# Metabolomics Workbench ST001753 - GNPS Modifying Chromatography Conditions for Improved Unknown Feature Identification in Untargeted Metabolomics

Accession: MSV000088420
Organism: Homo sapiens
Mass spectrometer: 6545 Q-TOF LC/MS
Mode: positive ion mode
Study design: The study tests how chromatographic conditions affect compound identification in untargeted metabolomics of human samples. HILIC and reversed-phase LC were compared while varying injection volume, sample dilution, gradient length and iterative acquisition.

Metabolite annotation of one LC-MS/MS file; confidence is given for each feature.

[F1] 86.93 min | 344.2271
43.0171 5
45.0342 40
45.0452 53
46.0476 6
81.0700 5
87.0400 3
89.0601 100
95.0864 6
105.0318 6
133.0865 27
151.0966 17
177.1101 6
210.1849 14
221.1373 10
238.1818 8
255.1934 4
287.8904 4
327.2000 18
Best structure, with high confidence: heptaethylene glycol, OCCOCCOCCOCCOCCOCCOCCO (C14H30O8, [M+NH4]+). Likely class: Organooxygen compounds. Confidence 0.94.
Structure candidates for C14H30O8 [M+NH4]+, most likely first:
heptaethylene glycol, OCCOCCOCCOCCOCCOCCOCCO: 0.94
other: 0.06
Fragment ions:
327.2000 = C14H31O8+
210.1849 = C13H24NO+
151.0966 = C6H15O4+
133.0865 = C6H13O3+
89.0601 = C4H9O2+
81.0700 = C6H9+
45.0342 = C2H5O+
43.0171 = C2H3O+

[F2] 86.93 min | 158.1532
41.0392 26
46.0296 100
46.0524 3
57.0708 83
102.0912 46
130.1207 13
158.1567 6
C9H20NO+; most likely C9H19NO as [M+H]+. No structure assigned. Likely class: Carboxylic acids and derivatives. Confidence 0.99.
Fragment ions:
102.0912 = C5H12NO+
46.0296 = CH4NO+
41.0392 = C3H5+

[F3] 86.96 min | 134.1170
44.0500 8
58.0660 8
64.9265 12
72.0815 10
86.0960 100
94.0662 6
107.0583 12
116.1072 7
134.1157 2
C6H16NO2+; most likely C6H15NO2 as [M+H]+. No structure assigned. Confidence 0.94.
Fragment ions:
134.1157 = precursor
116.1072 = C6H14NO+
86.0960 = C5H12N+
72.0815 = C4H10N+
58.0660 = C3H8N+
44.0500 = C2H6N+

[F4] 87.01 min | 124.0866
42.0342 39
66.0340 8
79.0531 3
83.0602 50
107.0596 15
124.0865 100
Ion formula C6H10N3+; adduct and structure open. Confidence 1.00.
Fragment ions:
124.0865 = precursor
107.0596 = C6H7N2+
83.0602 = C4H7N2+
66.0340 = C4H4N+
42.0342 = C2H4N+

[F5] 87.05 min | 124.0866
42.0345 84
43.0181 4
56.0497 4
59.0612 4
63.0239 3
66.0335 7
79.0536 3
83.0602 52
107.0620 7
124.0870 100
Ion formula C6H10N3+; adduct and structure open. Confidence 1.00.
Fragment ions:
124.0870 = precursor
83.0602 = C4H7N2+
66.0335 = C4H4N+
59.0612 = C2H7N2+
56.0497 = C3H6N+
42.0345 = C2H4N+

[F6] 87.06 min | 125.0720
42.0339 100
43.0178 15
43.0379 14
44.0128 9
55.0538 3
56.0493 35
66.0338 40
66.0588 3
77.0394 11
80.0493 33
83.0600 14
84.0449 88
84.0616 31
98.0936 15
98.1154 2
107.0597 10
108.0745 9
Ion formula C6H9N2O+; adduct and structure open. Confidence 0.91.
Fragment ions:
107.0597 = C6H7N2+
84.0449 = C4H6NO+
83.0600 = C4H7N2+
80.0493 = C5H6N+
66.0338 = C4H4N+
56.0493 = C3H6N+
44.0128 = CH2NO+
43.0178 = C2H3O+
42.0339 = C2H4N+

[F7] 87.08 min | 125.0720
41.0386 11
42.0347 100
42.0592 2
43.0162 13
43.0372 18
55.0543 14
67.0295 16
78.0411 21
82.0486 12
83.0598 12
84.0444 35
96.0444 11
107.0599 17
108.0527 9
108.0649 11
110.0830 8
Ion formula C6H9N2O+; adduct and structure open. Confidence 0.91.
Fragment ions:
107.0599 = C6H7N2+
96.0444 = C5H6NO+
84.0444 = C4H6NO+
83.0598 = C4H7N2+
67.0295 = C3H3N2+
55.0543 = C4H7+
42.0347 = C2H4N+
41.0386 = C3H5+

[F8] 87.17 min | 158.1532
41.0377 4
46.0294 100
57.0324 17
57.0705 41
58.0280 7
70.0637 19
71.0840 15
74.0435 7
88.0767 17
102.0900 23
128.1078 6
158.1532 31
C9H20NO+; most likely C9H19NO as [M+H]+. No structure assigned. Confidence 0.94.
Fragment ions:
158.1532 = precursor
58.0280 = C2H4NO+
57.0705 = C4H9+
57.0324 = C3H5O+
46.0294 = CH4NO+
41.0377 = C3H5+

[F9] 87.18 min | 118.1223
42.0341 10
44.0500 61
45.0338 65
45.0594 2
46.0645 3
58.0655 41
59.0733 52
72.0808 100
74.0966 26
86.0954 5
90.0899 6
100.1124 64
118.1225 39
C6H15NO, seen as [M+H]+. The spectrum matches N,N-Diethylethanolamine, CCN(CC)CCO (MSI level 2). Compound class: Organic nitrogen compounds > Organonitrogen compounds.
Fragment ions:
118.1225 = precursor
100.1124 = C6H14N+
74.0966 = C4H12N+
72.0808 = C4H10N+
58.0655 = C3H8N+
46.0645 = C2H8N+
45.0338 = C2H5O+
44.0500 = C2H6N+

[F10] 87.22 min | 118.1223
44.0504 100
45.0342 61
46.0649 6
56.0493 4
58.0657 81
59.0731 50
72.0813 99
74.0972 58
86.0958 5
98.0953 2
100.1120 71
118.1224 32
[M+H]+ of N,N-Diethylethanolamine (C6H15NO); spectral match. CCN(CC)CCO Stereochemistry is not determined. Compound class: Organic nitrogen compounds / Organonitrogen compounds.
Fragment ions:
118.1224 = precursor
100.1120 = C6H14N+
74.0972 = C4H12N+
72.0813 = C4H10N+
58.0657 = C3H8N+
56.0493 = C3H6N+
46.0649 = C2H8N+
45.0342 = C2H5O+
44.0504 = C2H6N+

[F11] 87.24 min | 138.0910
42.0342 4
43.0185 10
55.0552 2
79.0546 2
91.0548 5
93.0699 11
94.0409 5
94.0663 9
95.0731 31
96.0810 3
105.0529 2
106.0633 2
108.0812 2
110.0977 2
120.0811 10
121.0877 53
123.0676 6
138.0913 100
C8H12NO+; most likely C8H11NO as [M+H]+. No structure assigned. Confidence 0.73.
Structure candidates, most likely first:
2,4,6-Trimethylpyridine 1-oxide, Cc1cc(C)[n+]([O-])c(C)c1 as [M+H]+: 0.25
1-hydroxy-2,4,5-trimethylpyridin-1-ium, Cc1cc(C)[n+](O)cc1C as [M]+: 0.13
1-hydroxy-2,3,6-trimethylpyridin-1-ium, Cc1ccc(C)[n+](O)c1C as [M]+: 0.09
1-hydroxy-2,3,4-trimethylpyridin-1-ium, Cc1cc[n+](O)c(C)c1C as [M]+: 0.07
2,3,5-trimethyl-1-oxidopyridin-1-ium, Cc1cc(C)c(C)[n+]([O-])c1 as [M+H]+: 0.04
other: 0.42
Fragment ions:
138.0913 = precursor
123.0676 = C7H9NO+•
121.0877 = C8H11N+•
120.0811 = C8H10N+
108.0812 = C7H10N+
96.0810 = C6H10N+
93.0699 = C7H9+
91.0548 = C7H7+
79.0546 = C6H7+
43.0185 = C2H3O+
42.0342 = C2H4N+

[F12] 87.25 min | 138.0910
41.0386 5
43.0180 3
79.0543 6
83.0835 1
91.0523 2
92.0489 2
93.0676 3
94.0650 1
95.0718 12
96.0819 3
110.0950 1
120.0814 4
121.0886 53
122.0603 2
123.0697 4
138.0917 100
C8H12NO+; most likely C8H11NO as [M+H]+. No structure assigned. Confidence 0.74.
Structure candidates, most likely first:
2,4,6-Trimethylpyridine 1-oxide, Cc1cc(C)[n+]([O-])c(C)c1 as [M+H]+: 0.25
1-hydroxy-2,4,5-trimethylpyridin-1-ium, Cc1cc(C)[n+](O)cc1C as [M]+: 0.13
1-hydroxy-2,3,6-trimethylpyridin-1-ium, Cc1ccc(C)[n+](O)c1C as [M]+: 0.09
1-hydroxy-2,3,4-trimethylpyridin-1-ium, Cc1cc[n+](O)c(C)c1C as [M]+: 0.07
2,3,5-trimethyl-1-oxidopyridin-1-ium, Cc1cc(C)c(C)[n+]([O-])c1 as [M+H]+: 0.04
other: 0.42
Fragment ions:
138.0917 = precursor
121.0886 = C8H11N+•
120.0814 = C8H10N+
79.0543 = C6H7+
43.0180 = C2H3O+
41.0386 = C3H5+

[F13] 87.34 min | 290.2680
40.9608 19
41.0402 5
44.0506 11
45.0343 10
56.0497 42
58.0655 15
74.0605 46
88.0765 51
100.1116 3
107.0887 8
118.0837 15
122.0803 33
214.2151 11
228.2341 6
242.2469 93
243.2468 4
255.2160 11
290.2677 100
Ion formula C16H36NO3+; adduct and structure open. Likely class: Organonitrogen compounds. Confidence 0.99.
Structure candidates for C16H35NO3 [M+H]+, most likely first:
N,N-bis(2-hydroxyethyl)dodecan-1-amine oxide, CCCCCCCCCCCC[N+]([O-])(CCO)CCO: 0.52
other: 0.48
Fragment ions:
290.2677 = precursor
242.2469 = C15H32NO+
214.2151 = C13H28NO+
122.0803 = C4H12NO3+
88.0765 = C4H10NO+
74.0605 = C3H8NO+
58.0655 = C3H8N+
56.0497 = C3H6N+
45.0343 = C2H5O+

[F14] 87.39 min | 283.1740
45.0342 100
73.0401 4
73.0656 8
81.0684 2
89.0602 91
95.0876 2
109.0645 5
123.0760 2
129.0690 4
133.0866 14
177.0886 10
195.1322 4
Best structure, with high confidence: Hexaethylene glycol, OCCOCCOCCOCCOCCOCCO (C12H26O7, [M+H]+). Likely class: Organooxygen compounds. Confidence 0.95.
Structure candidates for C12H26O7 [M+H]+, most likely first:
Hexaethylene glycol, OCCOCCOCCOCCOCCOCCO: 0.95
other: 0.05
Fragment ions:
133.0866 = C6H13O3+
109.0645 = C7H9O+
89.0602 = C4H9O2+
73.0656 = C4H9O+
45.0342 = C2H5O+

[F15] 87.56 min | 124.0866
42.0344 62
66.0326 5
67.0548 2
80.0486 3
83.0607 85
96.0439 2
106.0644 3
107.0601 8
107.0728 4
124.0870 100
Ion formula C6H10N3+; adduct and structure open. Confidence 1.00.
Fragment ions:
124.0870 = precursor
107.0601 = C6H7N2+
83.0607 = C4H7N2+
42.0344 = C2H4N+

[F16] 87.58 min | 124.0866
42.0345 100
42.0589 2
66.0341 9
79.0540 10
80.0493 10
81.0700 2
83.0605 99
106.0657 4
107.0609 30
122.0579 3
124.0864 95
Ion formula C6H10N3+; adduct and structure open. Confidence 1.00.
Fragment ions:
124.0864 = precursor
107.0609 = C6H7N2+
83.0605 = C4H7N2+
80.0493 = C5H6N+
66.0341 = C4H4N+
42.0345 = C2H4N+

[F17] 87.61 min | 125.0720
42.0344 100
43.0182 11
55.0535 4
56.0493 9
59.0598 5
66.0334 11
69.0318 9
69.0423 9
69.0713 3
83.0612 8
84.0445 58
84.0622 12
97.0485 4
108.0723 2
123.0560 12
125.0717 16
Ion formula C6H9N2O+; adduct and structure open. Confidence 0.91.
Fragment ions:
125.0717 = precursor
84.0445 = C4H6NO+
83.0612 = C4H7N2+
66.0334 = C4H4N+
59.0598 = C2H7N2+
56.0493 = C3H6N+
55.0535 = C4H7+
43.0182 = C2H3O+
42.0344 = C2H4N+

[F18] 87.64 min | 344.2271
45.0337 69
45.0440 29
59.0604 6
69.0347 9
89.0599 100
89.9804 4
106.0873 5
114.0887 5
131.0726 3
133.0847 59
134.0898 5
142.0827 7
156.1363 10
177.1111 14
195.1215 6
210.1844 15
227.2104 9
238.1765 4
Best structure, with high confidence: heptaethylene glycol, OCCOCCOCCOCCOCCOCCOCCO (C14H30O8, [M+NH4]+). Likely class: Organooxygen compounds. Confidence 0.95.
Structure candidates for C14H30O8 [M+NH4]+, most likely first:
heptaethylene glycol, OCCOCCOCCOCCOCCOCCOCCO: 0.95
other: 0.05
Fragment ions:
210.1844 = C13H24NO+
195.1215 = C8H19O5+
177.1111 = C8H17O4+
133.0847 = C6H13O3+
89.0599 = C4H9O2+
45.0337 = C2H5O+

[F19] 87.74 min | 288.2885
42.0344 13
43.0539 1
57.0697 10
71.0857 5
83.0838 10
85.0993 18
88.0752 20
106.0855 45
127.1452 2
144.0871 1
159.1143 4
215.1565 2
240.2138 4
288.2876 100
Ion formula C17H38NO2+; adduct and structure open. Confidence 1.00.
Fragment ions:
288.2876 = precursor
71.0857 = C5H11+
57.0697 = C4H9+

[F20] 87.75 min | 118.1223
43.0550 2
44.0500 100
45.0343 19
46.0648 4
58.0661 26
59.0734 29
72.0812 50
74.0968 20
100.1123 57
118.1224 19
Neutral formula C6H15NO ([M+H]+); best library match N,N-Diethylethanolamine, SMILES CCN(CC)CCO. No standard was run, so an isomer is possible. Class: Organic nitrogen compounds / Organonitrogen compounds.
Fragment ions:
118.1224 = precursor
100.1123 = C6H14N+
74.0968 = C4H12N+
72.0812 = C4H10N+
46.0648 = C2H8N+
45.0343 = C2H5O+
44.0500 = C2H6N+

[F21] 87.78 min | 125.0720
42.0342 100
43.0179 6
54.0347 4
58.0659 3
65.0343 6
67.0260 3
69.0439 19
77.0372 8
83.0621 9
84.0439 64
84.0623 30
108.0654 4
Ion formula C6H9N2O+; adduct and structure open. Confidence 0.91.
Fragment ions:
84.0439 = C4H6NO+
69.0439 = C3H5N2+
54.0347 = C3H4N+
43.0179 = C2H3O+
42.0342 = C2H4N+

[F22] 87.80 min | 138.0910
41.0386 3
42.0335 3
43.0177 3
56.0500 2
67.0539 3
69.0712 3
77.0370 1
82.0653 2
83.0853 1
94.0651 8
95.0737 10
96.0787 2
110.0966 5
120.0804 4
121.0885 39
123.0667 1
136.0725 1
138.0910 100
C8H12NO+; most likely C8H11NO as [M+H]+. No structure assigned. Confidence 0.73.
Structure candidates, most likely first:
2,4,6-Trimethylpyridine 1-oxide, Cc1cc(C)[n+]([O-])c(C)c1 as [M+H]+: 0.25
1-hydroxy-2,4,5-trimethylpyridin-1-ium, Cc1cc(C)[n+](O)cc1C as [M]+: 0.13
1-hydroxy-2,3,6-trimethylpyridin-1-ium, Cc1ccc(C)[n+](O)c1C as [M]+: 0.09
1-hydroxy-2,3,4-trimethylpyridin-1-ium, Cc1cc[n+](O)c(C)c1C as [M]+: 0.07
2,3,5-trimethyl-1-oxidopyridin-1-ium, Cc1cc(C)c(C)[n+]([O-])c1 as [M+H]+: 0.04
other: 0.42
Fragment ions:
138.0910 = precursor
121.0885 = C8H11N+•
120.0804 = C8H10N+
110.0966 = C7H12N+
94.0651 = C6H8N+
82.0653 = C5H8N+
67.0539 = C5H7+
56.0500 = C3H6N+
43.0177 = C2H3O+
42.0335 = C2H4N+
41.0386 = C3H5+

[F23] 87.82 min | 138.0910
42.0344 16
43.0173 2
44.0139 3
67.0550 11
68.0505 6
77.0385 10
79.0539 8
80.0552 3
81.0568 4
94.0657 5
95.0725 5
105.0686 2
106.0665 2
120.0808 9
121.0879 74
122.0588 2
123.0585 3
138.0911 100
C8H12NO+; most likely C8H11NO as [M+H]+. No structure assigned. Confidence 0.71.
Structure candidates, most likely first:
2,4,6-Trimethylpyridine 1-oxide, Cc1cc(C)[n+]([O-])c(C)c1 as [M+H]+: 0.25
1-hydroxy-2,4,5-trimethylpyridin-1-ium, Cc1cc(C)[n+](O)cc1C as [M]+: 0.13
1-hydroxy-2,3,6-trimethylpyridin-1-ium, Cc1ccc(C)[n+](O)c1C as [M]+: 0.09
1-hydroxy-2,3,4-trimethylpyridin-1-ium, Cc1cc[n+](O)c(C)c1C as [M]+: 0.07
2,3,5-trimethyl-1-oxidopyridin-1-ium, Cc1cc(C)c(C)[n+]([O-])c1 as [M+H]+: 0.04
other: 0.42
Fragment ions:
138.0911 = precursor
121.0879 = C8H11N+•
120.0808 = C8H10N+
94.0657 = C6H8N+
79.0539 = C6H7+
77.0385 = C6H5+
67.0550 = C5H7+
42.0344 = C2H4N+

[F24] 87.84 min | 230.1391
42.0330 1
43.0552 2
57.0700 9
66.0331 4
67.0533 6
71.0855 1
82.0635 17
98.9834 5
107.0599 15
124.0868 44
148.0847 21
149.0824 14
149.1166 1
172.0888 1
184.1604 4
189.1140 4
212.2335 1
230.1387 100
Ion formula C12H16N5+; adduct and structure open. Likely class: Diazines. Confidence 0.94.
Fragment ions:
230.1387 = precursor
189.1140 = C10H13N4+
149.0824 = C7H9N4+
124.0868 = C6H10N3+
107.0599 = C6H7N2+
67.0533 = C5H7+
66.0331 = C4H4N+
57.0700 = C4H9+

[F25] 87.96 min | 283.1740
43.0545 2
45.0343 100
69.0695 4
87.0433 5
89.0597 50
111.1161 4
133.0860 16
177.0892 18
Best structure, with high confidence: Hexaethylene glycol, OCCOCCOCCOCCOCCOCCO (C12H26O7, [M+H]+). Likely class: Organooxygen compounds. Confidence 0.96.
Structure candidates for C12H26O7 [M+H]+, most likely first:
Hexaethylene glycol, OCCOCCOCCOCCOCCOCCO: 0.96
other: 0.04
Fragment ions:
133.0860 = C6H13O3+
111.1161 = C8H15+
89.0597 = C4H9O2+
87.0433 = C4H7O2+
45.0343 = C2H5O+

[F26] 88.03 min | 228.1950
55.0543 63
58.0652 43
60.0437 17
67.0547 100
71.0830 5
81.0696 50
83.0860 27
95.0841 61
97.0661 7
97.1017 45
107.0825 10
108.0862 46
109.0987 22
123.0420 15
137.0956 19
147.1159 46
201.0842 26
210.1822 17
Ion formula C13H26NO2+; adduct and structure open. Confidence 0.97.
Fragment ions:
147.1159 = C11H15+
97.1017 = C7H13+
83.0860 = C6H11+
81.0696 = C6H9+
67.0547 = C5H7+
60.0437 = C2H6NO+
58.0652 = C3H8N+
55.0543 = C4H7+

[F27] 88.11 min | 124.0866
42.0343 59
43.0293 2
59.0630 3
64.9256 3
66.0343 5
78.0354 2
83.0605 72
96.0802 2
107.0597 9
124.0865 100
Ion formula C6H10N3+; adduct and structure open. Confidence 1.00.
Fragment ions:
124.0865 = precursor
107.0597 = C6H7N2+
83.0605 = C4H7N2+
66.0343 = C4H4N+
42.0343 = C2H4N+

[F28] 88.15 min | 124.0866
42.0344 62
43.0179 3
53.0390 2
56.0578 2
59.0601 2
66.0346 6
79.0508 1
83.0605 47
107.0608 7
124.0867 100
Ion formula C6H10N3+; adduct and structure open. Confidence 1.00.
Fragment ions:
124.0867 = precursor
107.0608 = C6H7N2+
83.0605 = C4H7N2+
66.0346 = C4H4N+
42.0344 = C2H4N+

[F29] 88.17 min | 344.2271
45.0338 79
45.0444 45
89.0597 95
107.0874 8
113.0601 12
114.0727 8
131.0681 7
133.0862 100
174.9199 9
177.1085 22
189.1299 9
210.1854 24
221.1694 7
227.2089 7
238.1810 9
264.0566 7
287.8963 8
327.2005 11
Ion formula C14H34NO8+; adduct and structure open. Likely class: Organooxygen compounds. Confidence 0.99.
Fragment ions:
327.2005 = C14H31O8+
210.1854 = C13H24NO+
133.0862 = C6H13O3+
113.0601 = C6H9O2+
89.0597 = C4H9O2+
45.0338 = C2H5O+
